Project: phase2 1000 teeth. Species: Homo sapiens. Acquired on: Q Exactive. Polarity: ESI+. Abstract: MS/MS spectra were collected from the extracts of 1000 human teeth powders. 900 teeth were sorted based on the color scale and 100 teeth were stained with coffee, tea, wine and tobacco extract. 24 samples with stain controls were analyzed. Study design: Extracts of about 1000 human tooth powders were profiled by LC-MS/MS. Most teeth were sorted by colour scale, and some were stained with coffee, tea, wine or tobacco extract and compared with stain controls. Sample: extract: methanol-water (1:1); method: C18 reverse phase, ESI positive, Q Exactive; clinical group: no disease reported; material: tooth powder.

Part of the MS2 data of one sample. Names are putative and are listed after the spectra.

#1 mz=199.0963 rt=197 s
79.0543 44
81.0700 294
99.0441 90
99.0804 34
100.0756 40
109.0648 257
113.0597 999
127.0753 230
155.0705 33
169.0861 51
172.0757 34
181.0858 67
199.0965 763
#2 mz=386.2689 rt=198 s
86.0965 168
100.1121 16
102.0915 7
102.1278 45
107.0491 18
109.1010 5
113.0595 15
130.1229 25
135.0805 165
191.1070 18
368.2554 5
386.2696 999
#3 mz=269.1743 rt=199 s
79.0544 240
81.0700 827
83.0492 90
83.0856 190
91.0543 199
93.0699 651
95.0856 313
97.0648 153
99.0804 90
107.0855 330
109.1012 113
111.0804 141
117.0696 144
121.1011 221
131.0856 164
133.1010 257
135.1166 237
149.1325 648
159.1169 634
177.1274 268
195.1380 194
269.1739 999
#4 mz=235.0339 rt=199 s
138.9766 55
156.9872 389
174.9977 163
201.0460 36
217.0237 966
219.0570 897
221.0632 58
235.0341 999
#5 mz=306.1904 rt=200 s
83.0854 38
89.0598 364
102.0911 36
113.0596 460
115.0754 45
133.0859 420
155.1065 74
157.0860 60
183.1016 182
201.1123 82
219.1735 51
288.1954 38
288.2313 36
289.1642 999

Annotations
1 (199.0963): The ion is C10H15O4+. (p = 1.00).
Peak assignments: m/z 199.0965 C10H15O4+ precursor; m/z 181.0858 C10H13O3+ (loss of H2O); m/z 169.0861 C9H13O3+ (loss of CH2O); m/z 127.0753 C7H11O2+ (loss of C3H4O2); m/z 113.0597 C6H9O2+ (loss of C4H6O2); m/z 109.0648 C7H9O+ (loss of C3H6O3); m/z 99.0441 C5H7O2+; m/z 81.0700 C6H9+; m/z 79.0543 C6H7+
2 (386.2689): The ion is C24H36NO3+. (p = 0.98).
Peak assignments: m/z 386.2696 C24H36NO3+ precursor; m/z 191.1070 C12H15O2+; m/z 135.0805 C9H11O+; m/z 130.1229 C7H16NO+; m/z 113.0595 C6H9O2+; m/z 107.0491 C7H7O+; m/z 102.1278 C6H16N+; m/z 102.0915 C5H12NO+; m/z 100.1121 C6H14N+; m/z 86.0965 C5H12N+
3 (269.1743): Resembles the [M+H]+ spectrum of 1,4-dioxacyclohexadecane-5,16-dione (O=C1CCCCCCCCCCC(=O)OCCO1, m/z 257.1747); the precursor differs by +C. That gives C15H24O4 ([M+H]+). Treat the relationship as a lead only.
Peak assignments: m/z 269.1739 C15H25O4+ precursor; m/z 195.1380 C12H19O2+ (loss of C3H6O2); m/z 177.1274 C12H17O+ (loss of C3H8O3); m/z 159.1169 C12H15+; m/z 149.1325 C11H17+; m/z 135.1166 C10H15+; m/z 133.1010 C10H13+; m/z 131.0856 C10H11+; m/z 121.1011 C9H13+; m/z 117.0696 C9H9+; m/z 111.0804 C7H11O+; m/z 109.1012 C8H13+; m/z 107.0855 C8H11+; m/z 97.0648 C6H9O+; m/z 95.0856 C7H11+; m/z 93.0699 C7H9+; m/z 91.0543 C7H7+; m/z 83.0856 C6H11+; m/z 81.0700 C6H9+; m/z 79.0544 C6H7+
4 (235.0339): Likely formula C12H11OPS ([M+H]+, ion C12H12OPS+). (p = 0.99).
Peak assignments: m/z 235.0341 C12H12OPS+ precursor; m/z 156.9872 C6H6OPS+ (loss of C6H6)
Ranked candidates for C12H11OPS [M+H]+: 0.41 OP(=S)(c1ccccc1)c1ccccc1; 0.03 OP1(S)(c2ccccc2)c2ccccc21 (in silico); 0.56 none of these
5 (306.1904): Ion formula probably C14H28NO6+. (p = 0.80).
Peak assignments: m/z 289.1642 C14H25O6+ (loss of NH3); m/z 201.1123 C10H17O4+; m/z 157.0860 C8H13O3+; m/z 155.1065 C9H15O2+; m/z 133.0859 C6H13O3+; m/z 115.0754 C6H11O2+; m/z 113.0596 C6H9O2+; m/z 89.0598 C4H9O2+
